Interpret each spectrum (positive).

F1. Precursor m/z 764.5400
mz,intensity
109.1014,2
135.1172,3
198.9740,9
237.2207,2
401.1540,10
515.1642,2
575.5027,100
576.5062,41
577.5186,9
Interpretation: Lipid: PG 34:2 (C40H75O10P, [M+NH4]+). Sum composition; the individual chains are not resolved. Elutes at 16.7 min.
Fragment ions: 577.5186 C37H69O4+; 575.5027 C37H67O4+

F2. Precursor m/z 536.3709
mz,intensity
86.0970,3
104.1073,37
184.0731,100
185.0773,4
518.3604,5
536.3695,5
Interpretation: Lipid: LPC 19:1 (C27H54NO7P, [M+H]+). Elutes at 16.3 min.
Fragment ions: 536.3695 precursor; 518.3604 C27H53NO6P+; 184.0731 C5H15NO4P+; 104.1073 C5H14NO+

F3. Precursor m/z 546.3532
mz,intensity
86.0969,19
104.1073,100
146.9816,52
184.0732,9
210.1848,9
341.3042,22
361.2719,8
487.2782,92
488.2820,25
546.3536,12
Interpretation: Lipid LPC 18:0 (C26H54NO7P, [M+Na]+), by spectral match. Class: lysophosphatidylcholine. Elutes at 16.6 min.
Fragment ions: 546.3536 precursor; 146.9816 C2H5NaO4P+; 104.1073 C5H14NO+; 86.0969 C5H12N+

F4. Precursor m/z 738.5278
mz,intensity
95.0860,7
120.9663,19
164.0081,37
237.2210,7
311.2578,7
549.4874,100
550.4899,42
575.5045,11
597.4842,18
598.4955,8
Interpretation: Lipid: PG 32:1 (C38H73O10P, [M+NH4]+). Elutes at 16.9 min.
Fragment ions: 598.4955 C35H69NO4P+; 575.5045 C37H67O4+; 549.4874 C35H65O4+; 311.2578 C19H35O3+; 95.0860 C7H11+

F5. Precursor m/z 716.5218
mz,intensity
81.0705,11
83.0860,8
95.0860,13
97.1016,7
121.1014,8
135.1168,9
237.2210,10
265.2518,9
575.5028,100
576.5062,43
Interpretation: Level 3: PE 34:2 | C39H74NO8P | [M+H]+. Elutes at 16.2 min.
Fragment ions: 575.5028 C37H67O4+; 237.2210 C16H29O+; 135.1168 C10H15+; 121.1014 C9H13+; 97.1016 C7H13+; 95.0860 C7H11+; 83.0860 C6H11+; 81.0705 C6H9+

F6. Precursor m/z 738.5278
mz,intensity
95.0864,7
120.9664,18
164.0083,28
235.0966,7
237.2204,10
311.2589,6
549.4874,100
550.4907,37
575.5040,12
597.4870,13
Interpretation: phosphatidylglycerol (or its isomer BMP); PG 32:1; C38H73O10P; [M+NH4]+. Only the total of carbons and double bonds is known. Elutes at 16.4 min.
Fragment ions: 597.4870 C32H70O7P+; 575.5040 C37H67O4+; 549.4874 C35H65O4+; 311.2589 C19H35O3+; 235.0966 C13H15O4+; 95.0864 C7H11+

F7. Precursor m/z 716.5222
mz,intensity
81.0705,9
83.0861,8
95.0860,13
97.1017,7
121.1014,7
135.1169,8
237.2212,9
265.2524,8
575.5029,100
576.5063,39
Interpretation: Lipid: PE 34:2 (C39H74NO8P, [M+H]+). Elutes at 16.8 min.
Fragment ions: 575.5029 C37H67O4+; 265.2524 C18H33O+; 237.2212 C16H29O+; 135.1169 C10H15+; 121.1014 C9H13+; 97.1017 C7H13+; 95.0860 C7H11+; 83.0861 C6H11+; 81.0705 C6H9+

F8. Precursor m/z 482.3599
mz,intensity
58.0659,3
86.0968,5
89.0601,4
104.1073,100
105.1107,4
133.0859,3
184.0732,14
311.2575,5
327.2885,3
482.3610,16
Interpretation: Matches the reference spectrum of LPC O-16:0: C24H52NO6P, ion [M+H]+. The spectrum does not separate it from PC O-16:0. (ether lysophosphatidylcholine). Elutes at 16.4 min.
Fragment ions: 482.3610 precursor; 184.0732 C5H15NO4P+; 104.1073 C5H14NO+; 86.0968 C5H12N+

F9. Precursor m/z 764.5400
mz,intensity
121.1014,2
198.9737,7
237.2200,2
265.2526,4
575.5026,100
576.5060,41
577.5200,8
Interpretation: Fragments are those of a phosphatidylglycerol (or its isomer BMP). Mass fits PG 34:2, C40H75O10P, as [M+NH4]+. Elutes at 16.9 min.
Fragment ions: 577.5200 C37H69O4+; 575.5026 C37H67O4+

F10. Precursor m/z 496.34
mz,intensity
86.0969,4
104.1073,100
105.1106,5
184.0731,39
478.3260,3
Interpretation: Fragments are those of a lysophosphatidylcholine. Mass fits LPC 16:0, C24H50NO7P, as [M+H]+. Elutes at 16.7 min.
Fragment ions: 184.0731 C5H15NO4P+; 104.1073 C5H14NO+

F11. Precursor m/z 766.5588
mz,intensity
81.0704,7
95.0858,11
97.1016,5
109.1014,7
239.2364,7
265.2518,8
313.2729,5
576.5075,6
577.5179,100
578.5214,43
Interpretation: PG 34:1, C40H77O10P, [M+NH4]+; phosphatidylglycerol (or its isomer BMP) by its class-specific fragments. Elutes at 16.2 min.
Fragment ions: 109.1014 C8H13+; 97.1016 C7H13+; 95.0858 C7H11+; 81.0704 C6H9+

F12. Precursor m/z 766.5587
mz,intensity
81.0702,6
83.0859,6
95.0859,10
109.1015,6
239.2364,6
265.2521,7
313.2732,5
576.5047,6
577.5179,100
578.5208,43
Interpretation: PG 34:1, C40H77O10P, [M+NH4]+; phosphatidylglycerol (or its isomer BMP) by its class-specific fragments. Only the total of carbons and double bonds is known. Elutes at 16.8 min.
Fragment ions: 109.1015 C8H13+; 95.0859 C7H11+; 83.0859 C6H11+; 81.0702 C6H9+

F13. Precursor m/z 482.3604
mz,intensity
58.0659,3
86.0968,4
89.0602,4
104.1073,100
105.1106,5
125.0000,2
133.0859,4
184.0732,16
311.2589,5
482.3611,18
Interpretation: LPC O-16:0, C24H52NO6P, [M+H]+ (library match). Alternative with the same formula: PC O-16:0. Class: ether lysophosphatidylcholine. Elutes at 16.5 min.
Fragment ions: 482.3611 precursor; 184.0732 C5H15NO4P+; 125.0000 C2H6O4P+; 104.1073 C5H14NO+; 86.0968 C5H12N+

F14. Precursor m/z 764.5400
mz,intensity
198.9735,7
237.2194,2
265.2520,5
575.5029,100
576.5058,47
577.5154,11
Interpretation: PG 34:2, C40H75O10P, [M+NH4]+; phosphatidylglycerol (or its isomer BMP) by its class-specific fragments. Elutes at 16.3 min.
Fragment ions: 575.5029 C37H67O4+

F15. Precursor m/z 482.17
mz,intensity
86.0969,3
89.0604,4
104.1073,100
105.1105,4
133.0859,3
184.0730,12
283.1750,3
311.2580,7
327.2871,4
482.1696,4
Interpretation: No confident match or formula. Elutes at 16.4 min.

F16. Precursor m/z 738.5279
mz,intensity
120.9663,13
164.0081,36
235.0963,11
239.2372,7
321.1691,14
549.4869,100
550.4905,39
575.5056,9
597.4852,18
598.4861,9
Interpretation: PG 32:1, C38H73O10P, [M+NH4]+; phosphatidylglycerol (or its isomer BMP) by its class-specific fragments. Elutes at 16.7 min.
Fragment ions: 597.4852 C32H70O7P+; 575.5056 C37H67O4+; 239.2372 C16H31O+; 235.0963 C13H15O4+

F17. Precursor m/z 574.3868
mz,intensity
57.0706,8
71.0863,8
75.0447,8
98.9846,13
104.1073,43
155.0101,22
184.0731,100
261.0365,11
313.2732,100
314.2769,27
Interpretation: Lipid: LPC 22:3 (C30H56NO7P, [M+H]+). Double-bond position and branching are not determined. Elutes at 16.5 min.
Fragment ions: 184.0731 C5H15NO4P+; 155.0101 C3H8O5P+; 104.1073 C5H14NO+; 98.9846 H4O4P+; 75.0447 C3H7O2+; 71.0863 C5H11+; 57.0706 C4H9+

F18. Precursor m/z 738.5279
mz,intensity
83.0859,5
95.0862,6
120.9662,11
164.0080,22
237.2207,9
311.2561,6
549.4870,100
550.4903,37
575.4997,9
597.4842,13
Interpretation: Lipid: PG 32:1 (C38H73O10P, [M+NH4]+). Elutes at 16.2 min.
Fragment ions: 549.4870 C35H65O4+; 95.0862 C7H11+; 83.0859 C6H11+

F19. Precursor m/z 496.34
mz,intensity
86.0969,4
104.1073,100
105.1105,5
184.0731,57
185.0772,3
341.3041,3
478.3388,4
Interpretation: lysophosphatidylcholine; LPC 16:0; C24H50NO7P; [M+H]+. Elutes at 16.5 min.
Fragment ions: 184.0731 C5H15NO4P+; 104.1073 C5H14NO+

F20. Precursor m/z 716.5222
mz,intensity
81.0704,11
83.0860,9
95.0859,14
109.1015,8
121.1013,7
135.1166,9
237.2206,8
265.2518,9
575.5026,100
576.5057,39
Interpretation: Fragments are those of a phosphatidylethanolamine. Mass fits PE 34:2, C39H74NO8P, as [M+H]+. Elutes at 16.9 min.
Fragment ions: 135.1166 C10H15+; 121.1013 C9H13+; 109.1015 C8H13+; 95.0859 C7H11+; 83.0860 C6H11+; 81.0704 C6H9+

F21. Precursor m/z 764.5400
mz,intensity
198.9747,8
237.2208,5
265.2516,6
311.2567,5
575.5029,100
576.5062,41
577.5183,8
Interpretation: PG 34:2, C40H75O10P, [M+NH4]+; phosphatidylglycerol (or its isomer BMP) by its class-specific fragments. Elutes at 16.5 min.
Fragment ions: 577.5183 C37H69O4+; 575.5029 C37H67O4+

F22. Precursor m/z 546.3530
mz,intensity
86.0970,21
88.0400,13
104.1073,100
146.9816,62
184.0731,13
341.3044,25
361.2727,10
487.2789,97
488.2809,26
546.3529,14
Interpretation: [M+Na]+ of C26H54NO7P. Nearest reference: LPC 18:0; the fit is partial. Belongs to lysophosphatidylcholine. Elutes at 16.4 min.
Fragment ions: 546.3529 precursor; 487.2789 C23H45NaO7P+; 146.9816 C2H5NaO4P+; 104.1073 C5H14NO+; 86.0970 C5H12N+

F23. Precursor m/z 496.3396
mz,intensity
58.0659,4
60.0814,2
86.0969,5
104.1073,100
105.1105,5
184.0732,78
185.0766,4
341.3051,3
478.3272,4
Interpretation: Level 3: LPC 16:0 | C24H50NO7P | [M+H]+. Elutes at 16.3 min.
Fragment ions: 184.0732 C5H15NO4P+; 104.1073 C5H14NO+; 86.0969 C5H12N+

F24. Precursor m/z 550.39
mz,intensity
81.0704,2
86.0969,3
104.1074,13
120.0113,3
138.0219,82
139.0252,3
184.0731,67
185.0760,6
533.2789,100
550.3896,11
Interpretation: No confident match or formula. Elutes at 16.6 min.

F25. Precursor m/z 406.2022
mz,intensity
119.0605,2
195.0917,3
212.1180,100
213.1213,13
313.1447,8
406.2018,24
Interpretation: Not annotated. Elutes at 16.5 min.

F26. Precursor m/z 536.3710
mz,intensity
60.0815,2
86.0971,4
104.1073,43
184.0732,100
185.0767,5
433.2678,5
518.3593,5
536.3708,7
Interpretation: Level 3: LPC 19:1 | C27H54NO7P | [M+H]+. Elutes at 16.7 min.
Fragment ions: 536.3708 precursor; 184.0732 C5H15NO4P+; 104.1073 C5H14NO+; 86.0971 C5H12N+

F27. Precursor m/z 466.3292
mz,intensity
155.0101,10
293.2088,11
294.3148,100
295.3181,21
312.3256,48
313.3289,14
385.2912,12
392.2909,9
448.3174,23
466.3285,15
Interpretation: No annotation. Elutes at 16.7 min.

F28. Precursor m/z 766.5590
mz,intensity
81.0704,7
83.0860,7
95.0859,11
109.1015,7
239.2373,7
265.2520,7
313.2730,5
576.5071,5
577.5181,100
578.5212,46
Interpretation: [M+NH4]+ of PG 34:1, C40H77O10P (rule-based lipid annotation). Elutes at 16.4 min.
Fragment ions: 239.2373 C16H31O+; 109.1015 C8H13+; 95.0859 C7H11+; 83.0860 C6H11+; 81.0704 C6H9+

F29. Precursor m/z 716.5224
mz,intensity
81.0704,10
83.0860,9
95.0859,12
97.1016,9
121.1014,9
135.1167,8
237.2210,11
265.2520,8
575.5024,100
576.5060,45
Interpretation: Lipid: PE 34:2 (C39H74NO8P, [M+H]+). Elutes at 16.6 min.
Fragment ions: 135.1167 C10H15+; 121.1014 C9H13+; 97.1016 C7H13+; 95.0859 C7H11+; 83.0860 C6H11+; 81.0704 C6H9+

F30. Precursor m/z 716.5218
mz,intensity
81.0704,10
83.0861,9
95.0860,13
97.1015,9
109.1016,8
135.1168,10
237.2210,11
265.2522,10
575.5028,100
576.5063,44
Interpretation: Lipid: PE 34:2 (C39H74NO8P, [M+H]+). Elutes at 16.4 min.
Fragment ions: 575.5028 C37H67O4+; 237.2210 C16H29O+; 135.1168 C10H15+; 109.1016 C8H13+; 97.1015 C7H13+; 95.0860 C7H11+; 83.0861 C6H11+; 81.0704 C6H9+

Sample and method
Organism or sample type: Theonella swinhoei
Instrument: Q Exactive
Preparation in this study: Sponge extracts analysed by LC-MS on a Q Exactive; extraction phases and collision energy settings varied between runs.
Study: Theonella swinhoei (white chemotype)
